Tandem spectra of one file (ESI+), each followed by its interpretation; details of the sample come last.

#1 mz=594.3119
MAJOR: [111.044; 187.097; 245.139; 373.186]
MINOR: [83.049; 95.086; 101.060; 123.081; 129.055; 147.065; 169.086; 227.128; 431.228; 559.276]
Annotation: Ion C27H48NO13+, likely [M+NH4]+ of C27H44O13; structure open. Likely class: Carboxylic acids and derivatives. RT 509 s.
Peak formulas, by exact mass: 559.276 C27H43O12+ (loss of H2O + NH3); 431.228 C21H35O9+; 373.186 C18H29O8+; 245.139 C12H21O5+; 227.128 C12H19O4+; 187.097 C9H15O4+; 169.086 C9H13O3+; 129.055 C6H9O3+; 111.044 C6H7O2+; 101.060 C5H9O2+; 83.049 C5H7O+

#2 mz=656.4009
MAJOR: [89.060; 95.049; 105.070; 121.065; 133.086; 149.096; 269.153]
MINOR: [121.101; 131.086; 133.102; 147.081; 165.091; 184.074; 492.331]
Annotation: Ion C34H58NO11+, likely [M+NH4]+ of C34H54O11; structure open. RT 573 s.
Ranked candidates for C34H54O11 [M+NH4]+: CC(c1ccccc1)c1ccc(OCCOCCOCCOCCOCCOCCOCCOCCOCCOCCO)cc1 (in silico) 0.08; CC(c1ccccc1)c1ccccc1OCCOCCOCCOCCOCCOCCOCCOCCOCCOCCO (in silico) 0.03; not listed 0.89
Peak formulas, by exact mass: 269.153 C18H21O2+; 184.074 C9H12O4+•; 165.091 C10H13O2+; 149.096 C10H13O+; 147.081 C10H11O+; 133.102 C10H13+; 133.086 C6H13O3+; 131.086 C10H11+; 121.101 C9H13+; 121.065 C8H9O+; 105.070 C8H9+; 95.049 C6H7O+; 89.060 C4H9O2+

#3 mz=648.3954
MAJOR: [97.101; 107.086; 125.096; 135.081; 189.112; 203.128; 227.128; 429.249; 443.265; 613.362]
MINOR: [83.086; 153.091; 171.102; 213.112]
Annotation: Ion C32H58NO12+, likely [M+NH4]+ of C32H54O12; structure open. RT 624 s.
Peak formulas, by exact mass: 443.265 C23H39O8+; 429.249 C22H37O8+; 227.128 C12H19O4+; 213.112 C11H17O4+; 203.128 C10H19O4+; 189.112 C9H17O4+; 171.102 C9H15O3+; 153.091 C9H13O2+; 135.081 C9H11O+; 125.096 C8H13O+; 107.086 C8H11+; 97.101 C7H13+; 83.086 C6H11+

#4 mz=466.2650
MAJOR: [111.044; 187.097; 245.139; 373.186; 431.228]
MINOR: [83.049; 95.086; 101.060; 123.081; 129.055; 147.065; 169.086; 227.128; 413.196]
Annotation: Ion C21H40NO10+, likely [M+NH4]+ of C21H36O10; structure open. RT 432 s.
Peak formulas, by exact mass: 431.228 C21H35O9+ (loss of H2O + NH3); 373.186 C18H29O8+ (loss of C3H11NO2); 245.139 C12H21O5+; 227.128 C12H19O4+; 187.097 C9H15O4+; 169.086 C9H13O3+; 147.065 C6H11O4+; 129.055 C6H9O3+; 111.044 C6H7O2+; 101.060 C5H9O2+; 83.049 C5H7O+

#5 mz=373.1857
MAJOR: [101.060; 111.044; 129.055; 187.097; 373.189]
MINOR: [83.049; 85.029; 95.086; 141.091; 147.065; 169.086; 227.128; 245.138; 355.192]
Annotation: Composition C18H29O8+; not identified further. RT 537 s.
Peak formulas, by exact mass: 373.189 C18H29O8+ precursor; 245.138 C12H21O5+; 227.128 C12H19O4+; 187.097 C9H15O4+; 169.086 C9H13O3+; 147.065 C6H11O4+; 129.055 C6H9O3+; 111.044 C6H7O2+; 101.060 C5H9O2+; 95.086 C7H11+; 83.049 C5H7O+

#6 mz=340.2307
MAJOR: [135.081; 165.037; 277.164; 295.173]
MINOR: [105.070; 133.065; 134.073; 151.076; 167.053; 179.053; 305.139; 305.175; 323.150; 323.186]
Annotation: Composition C19H34NO2S+; not identified further. RT 412 s.
Peak formulas, by exact mass: 295.173 C17H27O2S+ (loss of C2H7N); 179.053 C10H11OS+; 167.053 C9H11OS+; 165.037 C9H9OS+; 151.076 C9H11O2+; 135.081 C9H11O+; 133.065 C9H9O+; 105.070 C8H9+

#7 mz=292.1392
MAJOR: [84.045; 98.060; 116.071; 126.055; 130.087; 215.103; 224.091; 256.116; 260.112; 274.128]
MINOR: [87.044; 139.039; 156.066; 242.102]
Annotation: Composition C12H22NO7+; not identified further. RT 58 s.
Peak formulas, by exact mass: 274.128 C12H20NO6+ (loss of H2O); 242.102 C11H16NO5+ (loss of CH6O2); 224.091 C11H14NO4+ (loss of CH8O3); 156.066 C7H10NO3+; 139.039 C7H7O3+; 130.087 C6H12NO2+; 126.055 C6H8NO2+; 116.071 C5H10NO2+; 98.060 C5H8NO+; 87.044 C4H7O2+; 84.045 C4H6NO+

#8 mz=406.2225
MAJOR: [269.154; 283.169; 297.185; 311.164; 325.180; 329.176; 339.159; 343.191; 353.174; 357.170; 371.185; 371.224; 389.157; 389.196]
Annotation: Ion C22H32NO6+, likely [M+NH4]+ of C22H28O6; structure open. RT 510 s.
Peak formulas, by exact mass: 389.196 C22H29O6+ (loss of NH3); 371.185 C22H27O5+ (loss of H2O + NH3); 357.170 C21H25O5+ (loss of CH7NO); 353.174 C22H25O4+ (loss of 2 H2O + NH3); 343.191 C21H27O4+ (loss of CH5NO2); 339.159 C21H23O4+ (loss of CH9NO2); 329.176 C20H25O4+ (loss of C2H7NO2); 325.180 C21H25O3+ (loss of CH7NO3); 311.164 C20H23O3+ (loss of C2H9NO3); 297.185 C20H25O2+; 283.169 C19H23O2+; 269.154 C18H21O2+

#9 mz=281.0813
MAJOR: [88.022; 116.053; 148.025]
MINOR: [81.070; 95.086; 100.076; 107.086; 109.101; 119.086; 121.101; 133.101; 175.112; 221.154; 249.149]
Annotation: Ion C10H21N2OS3+, likely [M+H]+ of C10H20N2OS3; structure open. RT 585 s.
Ranked candidates for C10H20N2OS3 [M+H]+: S-(diethylcarbamothioylsulfanyl) N,N-diethylcarbamothioate, CCN(CC)C(=O)SSC(=S)N(CC)CC 0.27; not listed 0.73
Peak formulas, by exact mass: 148.025 C5H10NS2+; 116.053 C5H10NS+; 88.022 C3H6NS+

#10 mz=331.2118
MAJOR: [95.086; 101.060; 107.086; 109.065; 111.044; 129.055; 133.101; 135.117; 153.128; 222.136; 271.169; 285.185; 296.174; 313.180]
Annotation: Ion C17H31O6+, likely [M+H]+ of C17H30O6; structure open. RT 582 s.
Peak formulas, by exact mass: 153.128 C10H17O+; 135.117 C10H15+; 133.101 C10H13+; 129.055 C6H9O3+; 111.044 C6H7O2+; 109.065 C7H9O+; 107.086 C8H11+; 101.060 C5H9O2+; 95.086 C7H11+

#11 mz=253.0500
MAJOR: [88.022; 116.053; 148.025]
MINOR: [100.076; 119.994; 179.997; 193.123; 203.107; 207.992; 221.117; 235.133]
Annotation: Ion C8H17N2OS3+, likely [M+H]+ of C8H16N2OS3; structure open. RT 499 s.
Ranked candidates for C8H16N2OS3 [M+H]+: CCN(CC)C(=S)SSC(=O)N(C)C (in silico) 0.07; CCN(CC)C(=O)SSC(=S)N(C)C (in silico) 0.06; not listed 0.87
Peak formulas, by exact mass: 148.025 C5H10NS2+; 119.994 C3H6NS2+; 116.053 C5H10NS+; 100.076 C5H10NO+; 88.022 C3H6NS+

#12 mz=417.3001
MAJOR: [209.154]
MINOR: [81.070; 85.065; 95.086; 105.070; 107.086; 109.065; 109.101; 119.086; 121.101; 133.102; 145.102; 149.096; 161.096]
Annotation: Composition C26H41O4+; not identified further. RT 577 s.
Peak formulas, by exact mass: 209.154 C13H21O2+; 161.096 C11H13O+; 149.096 C10H13O+; 145.102 C11H13+; 133.102 C10H13+; 121.101 C9H13+; 119.086 C9H11+; 109.101 C8H13+; 109.065 C7H9O+; 107.086 C8H11+; 105.070 C8H9+; 95.086 C7H11+; 85.065 C5H9O+; 81.070 C6H9+

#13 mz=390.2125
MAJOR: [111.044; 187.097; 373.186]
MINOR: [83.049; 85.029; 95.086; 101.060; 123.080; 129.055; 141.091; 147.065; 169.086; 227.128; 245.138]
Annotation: Composition C18H32NO8+; not identified further. RT 534 s.
Peak formulas, by exact mass: 373.186 C18H29O8+ (loss of NH3); 245.138 C12H21O5+; 227.128 C12H19O4+; 187.097 C9H15O4+; 169.086 C9H13O3+; 129.055 C6H9O3+; 111.044 C6H7O2+; 101.060 C5H9O2+; 83.049 C5H7O+

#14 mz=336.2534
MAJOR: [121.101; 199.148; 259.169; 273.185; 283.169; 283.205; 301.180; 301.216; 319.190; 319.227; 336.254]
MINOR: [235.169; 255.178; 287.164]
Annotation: Ion C20H34NO3+, likely [M+NH4]+ of C20H30O3; structure open. RT 577 s.
Peak formulas, by exact mass: 336.254 C20H34NO3+ precursor; 319.227 C20H31O3+ (loss of NH3); 301.216 C20H29O2+ (loss of H2O + NH3); 283.205 C20H27O+ (loss of 2 H2O + NH3); 273.185 C18H25O2+ (loss of C2H9NO); 259.169 C17H23O2+ (loss of C3H11NO); 235.169 C15H23O2+; 121.101 C9H13+

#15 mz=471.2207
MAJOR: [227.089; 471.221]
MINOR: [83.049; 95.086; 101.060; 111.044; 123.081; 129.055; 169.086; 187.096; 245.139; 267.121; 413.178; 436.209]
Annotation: Ion C21H36NaO10+, likely [M+Na]+ of C21H36O10; structure open. RT 431 s.
Peak formulas, by exact mass: 471.221 C21H36NaO10+ precursor; 413.178 C18H30NaO9+ (loss of C3H6O); 267.121 C12H20NaO5+; 245.139 C12H21O5+; 227.089 C9H16NaO5+; 187.096 C9H15O4+; 169.086 C9H13O3+; 129.055 C6H9O3+; 123.081 C8H11O+; 111.044 C6H7O2+; 101.060 C5H9O2+; 95.086 C7H11+; 83.049 C5H7O+

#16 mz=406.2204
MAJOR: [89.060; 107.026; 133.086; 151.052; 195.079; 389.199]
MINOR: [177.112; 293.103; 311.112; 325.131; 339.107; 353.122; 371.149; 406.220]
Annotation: Ion C16H37ClNO8+, likely [M+NH4]+ of C16H33ClO8; structure open. RT 296 s.
Ranked candidates for C16H33ClO8 [M+NH4]+: OCCOCCOCCOCCOCCOCCOCCOCCCl 0.47; not listed 0.53
Peak formulas, by exact mass: 406.220 C16H37ClNO8+ precursor; 195.079 C8H16ClO3+; 177.112 C8H17O4+; 151.052 C6H12ClO2+; 133.086 C6H13O3+; 107.026 C4H8ClO+; 89.060 C4H9O2+

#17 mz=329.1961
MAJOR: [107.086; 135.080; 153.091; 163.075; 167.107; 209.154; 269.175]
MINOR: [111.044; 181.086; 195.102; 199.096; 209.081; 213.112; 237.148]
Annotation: Ion C17H29O6+, likely [M+H]+ of C17H28O6; structure open. RT 610 s.
Peak formulas, by exact mass: 269.175 C15H25O4+ (loss of C2H4O2); 237.148 C14H21O3+ (loss of C3H8O3); 213.112 C11H17O4+; 209.154 C13H21O2+; 199.096 C10H15O4+; 195.102 C11H15O3+; 181.086 C10H13O3+; 167.107 C10H15O2+; 163.075 C10H11O2+; 153.091 C9H13O2+; 135.080 C9H11O+; 111.044 C6H7O2+; 107.086 C8H11+

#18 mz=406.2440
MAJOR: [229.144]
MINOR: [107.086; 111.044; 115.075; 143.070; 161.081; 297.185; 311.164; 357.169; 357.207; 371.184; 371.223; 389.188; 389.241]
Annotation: Ion C19H36NO8+, likely [M+NH4]+ of C19H32O8; structure open. RT 586 s.
Peak formulas, by exact mass: 229.144 C12H21O4+; 161.081 C7H13O4+; 143.070 C7H11O3+; 115.075 C6H11O2+; 111.044 C6H7O2+; 107.086 C8H11+

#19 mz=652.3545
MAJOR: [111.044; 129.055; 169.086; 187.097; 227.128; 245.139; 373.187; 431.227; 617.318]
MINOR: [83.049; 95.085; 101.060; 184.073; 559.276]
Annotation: Ion C30H54NO14+, likely [M+NH4]+ of C30H50O14; structure open. Likely class: Carboxylic acids and derivatives. RT 541 s.
Peak formulas, by exact mass: 617.318 C30H49O13+ (loss of H2O + NH3); 559.276 C27H43O12+ (loss of C3H11NO2); 373.187 C18H29O8+; 245.139 C12H21O5+; 227.128 C12H19O4+; 187.097 C9H15O4+; 169.086 C9H13O3+; 129.055 C6H9O3+; 111.044 C6H7O2+; 101.060 C5H9O2+; 95.085 C7H11+; 83.049 C5H7O+

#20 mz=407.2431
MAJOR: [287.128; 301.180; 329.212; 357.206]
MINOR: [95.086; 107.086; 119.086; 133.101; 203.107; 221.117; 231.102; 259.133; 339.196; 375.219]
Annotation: Ion C23H35O6+, likely [M+H]+ of C23H34O6; structure open. RT 590 s.
Peak formulas, by exact mass: 357.206 C22H29O4+ (loss of CH6O2); 339.196 C22H27O3+ (loss of CH8O3); 329.212 C21H29O3+ (loss of C2H6O3); 301.180 C19H25O3+; 259.133 C16H19O3+; 231.102 C14H15O3+; 221.117 C13H17O3+; 203.107 C13H15O2+; 133.101 C10H13+; 119.086 C9H11+; 107.086 C8H11+; 95.086 C7H11+

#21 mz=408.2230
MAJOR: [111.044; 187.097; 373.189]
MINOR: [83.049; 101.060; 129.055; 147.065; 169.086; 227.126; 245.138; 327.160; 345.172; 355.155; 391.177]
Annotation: Ion C18H34NO9+, likely [M+NH4]+ of C18H30O9; structure open. Likely class: Carboxylic acids and derivatives. RT 401 s.
Ranked candidates for C18H30O9 [M+NH4]+: CC(COC(=O)CCCCC(=O)O)OCC(C)OC(=O)CCCCC(=O)O 0.19; CC(COCC(C)OC(=O)CCCCC(=O)O)OC(=O)CCCCC(=O)O (in silico) 0.08; not listed 0.73
Peak formulas, by exact mass: 245.138 C12H21O5+; 187.097 C9H15O4+; 169.086 C9H13O3+; 129.055 C6H9O3+; 111.044 C6H7O2+; 101.060 C5H9O2+; 83.049 C5H7O+

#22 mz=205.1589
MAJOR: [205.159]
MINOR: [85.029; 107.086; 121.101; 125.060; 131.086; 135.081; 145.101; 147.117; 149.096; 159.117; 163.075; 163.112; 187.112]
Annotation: Composition C14H21O+; not identified further. RT 582 s.
Peak formulas, by exact mass: 205.159 C14H21O+ precursor; 163.112 C11H15O+ (loss of C3H6); 159.117 C12H15+ (loss of C2H6O); 149.096 C10H13O+ (loss of C4H8); 147.117 C11H15+ (loss of C3H6O); 145.101 C11H13+ (loss of C3H8O); 135.081 C9H11O+ (loss of C5H10); 131.086 C10H11+ (loss of C4H10O); 121.101 C9H13+ (loss of C5H8O); 107.086 C8H11+ (loss of C6H10O)

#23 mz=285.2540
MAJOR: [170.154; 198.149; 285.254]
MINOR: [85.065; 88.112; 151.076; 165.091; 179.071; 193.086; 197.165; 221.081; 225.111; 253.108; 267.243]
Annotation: Ion C16H33N2O2+, likely [M+H]+ of C16H32N2O2; structure open. RT 480 s.
Peak formulas, by exact mass: 285.254 C16H33N2O2+ precursor; 198.149 C11H20NO2+ (loss of C5H13N); 197.165 C11H21N2O+ (loss of C5H12O); 170.154 C10H20NO+; 88.112 C5H14N+

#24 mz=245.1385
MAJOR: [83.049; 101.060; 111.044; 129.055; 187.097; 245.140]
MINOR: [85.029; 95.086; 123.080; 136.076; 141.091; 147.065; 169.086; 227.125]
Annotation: Composition C12H21O5+; not identified further. RT 261 s.
Peak formulas, by exact mass: 245.140 C12H21O5+ precursor; 187.097 C9H15O4+ (loss of C3H6O); 169.086 C9H13O3+ (loss of C3H8O2); 147.065 C6H11O4+ (loss of C6H10O); 141.091 C8H13O2+; 129.055 C6H9O3+; 123.080 C8H11O+; 111.044 C6H7O2+; 101.060 C5H9O2+; 95.086 C7H11+; 85.029 C4H5O2+; 83.049 C5H7O+

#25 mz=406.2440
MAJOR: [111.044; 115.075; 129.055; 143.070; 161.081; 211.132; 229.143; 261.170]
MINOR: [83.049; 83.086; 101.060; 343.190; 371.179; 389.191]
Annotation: Ion C19H36NO8+, likely [M+NH4]+ of C19H32O8; structure open. RT 543 s.
Peak formulas, by exact mass: 261.170 C13H25O5+; 229.143 C12H21O4+; 211.132 C12H19O3+; 161.081 C7H13O4+; 143.070 C7H11O3+; 129.055 C6H9O3+; 115.075 C6H11O2+; 111.044 C6H7O2+; 101.060 C5H9O2+; 83.086 C6H11+; 83.049 C5H7O+

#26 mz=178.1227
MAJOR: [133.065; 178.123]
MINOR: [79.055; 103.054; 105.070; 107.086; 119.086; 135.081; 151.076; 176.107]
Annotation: Composition C11H16NO+; not identified further. RT 407 s.
Peak formulas, by exact mass: 178.123 C11H16NO+ precursor; 135.081 C9H11O+ (loss of C2H5N); 133.065 C9H9O+ (loss of C2H7N); 119.086 C9H11+ (loss of C2H5NO); 105.070 C8H9+ (loss of C3H7NO); 79.055 C6H7+ (loss of C5H9NO)

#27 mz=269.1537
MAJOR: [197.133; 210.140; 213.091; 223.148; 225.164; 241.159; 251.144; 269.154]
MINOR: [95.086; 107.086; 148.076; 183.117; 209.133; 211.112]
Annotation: Composition C18H21O2+; not identified further. RT 593 s.
Peak formulas, by exact mass: 269.154 C18H21O2+ precursor; 251.144 C18H19O+ (loss of H2O); 241.159 C17H21O+ (loss of CO); 225.164 C17H21+ (loss of CO2); 223.148 C17H19+ (loss of CH2O2); 213.091 C14H13O2+ (loss of C4H8); 211.112 C15H15O+ (loss of C3H6O); 210.140 C16H18+•; 209.133 C16H17+ (loss of C2H4O2); 197.133 C15H17+ (loss of C3H4O2); 183.117 C14H15+ (loss of C4H6O2); 107.086 C8H11+; 95.086 C7H11+

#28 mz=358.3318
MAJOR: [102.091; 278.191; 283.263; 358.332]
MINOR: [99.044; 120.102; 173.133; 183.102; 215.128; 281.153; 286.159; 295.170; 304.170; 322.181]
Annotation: Composition C21H44NO3+; not identified further. RT 601 s.
Peak formulas, by exact mass: 358.332 C21H44NO3+ precursor; 283.263 C18H35O2+ (loss of C3H9NO); 99.044 C5H7O2+

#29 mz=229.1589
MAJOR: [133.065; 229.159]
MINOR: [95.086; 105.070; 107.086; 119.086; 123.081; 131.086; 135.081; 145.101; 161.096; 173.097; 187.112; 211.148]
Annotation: Composition C16H21O+; not identified further. RT 604 s.
Peak formulas, by exact mass: 229.159 C16H21O+ precursor; 211.148 C16H19+ (loss of H2O); 187.112 C13H15O+ (loss of C3H6); 173.097 C12H13O+ (loss of C4H8); 161.096 C11H13O+ (loss of C5H8); 145.101 C11H13+ (loss of C5H8O); 135.081 C9H11O+ (loss of C7H10); 133.065 C9H9O+ (loss of C7H12); 131.086 C10H11+ (loss of C6H10O); 123.081 C8H11O+; 119.086 C9H11+; 107.086 C8H11+; 105.070 C8H9+; 95.086 C7H11+

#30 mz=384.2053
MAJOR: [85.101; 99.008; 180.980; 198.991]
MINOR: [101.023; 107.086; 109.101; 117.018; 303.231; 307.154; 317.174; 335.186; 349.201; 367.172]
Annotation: Ion C16H34NO7S+, likely [M+NH4]+ of C16H30O7S; structure open. Likely class: Fatty Acyls. RT 570 s.
Ranked candidates for C16H30O7S [M+NH4]+: 1,4-di(hexan-2-yloxy)-1,4-dioxobutane-2-sulfonic acid, CCCCC(C)OC(=O)CC(C(=O)OC(C)CCCC)S(=O)(=O)O 0.06; CC(C)CC(C)OC(=O)CC(C(=O)OC(C)CC(C)C)S(=O)(=O)O 0.05; 1,4-bis(2-ethylbutoxy)-1,4-dioxobutane-2-sulfonic acid, CCC(CC)COC(=O)CC(C(=O)OCC(CC)CC)S(=O)(=O)O 0.04; 1,4-dihexoxy-1,4-dioxobutane-2-sulfonic acid, CCCCCCOC(=O)CC(C(=O)OCCCCCC)S(=O)(=O)O 0.03; CC(OC(=O)CC(C(=O)OC(C)C(C)(C)C)S(=O)(=O)O)C(C)(C)C 0.03; not listed 0.79
Peak formulas, by exact mass: 198.991 C4H7O7S+; 180.980 C4H5O6S+; 117.018 C4H5O4+; 101.023 C4H5O3+; 99.008 C4H3O3+; 85.101 C6H13+

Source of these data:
Source given for the study: Ocean Environmental Samples
Acquired on: Q Exactive
This injection: method: Q Exactive
Project: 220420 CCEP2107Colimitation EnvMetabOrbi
Tags: Ocean
MassIVE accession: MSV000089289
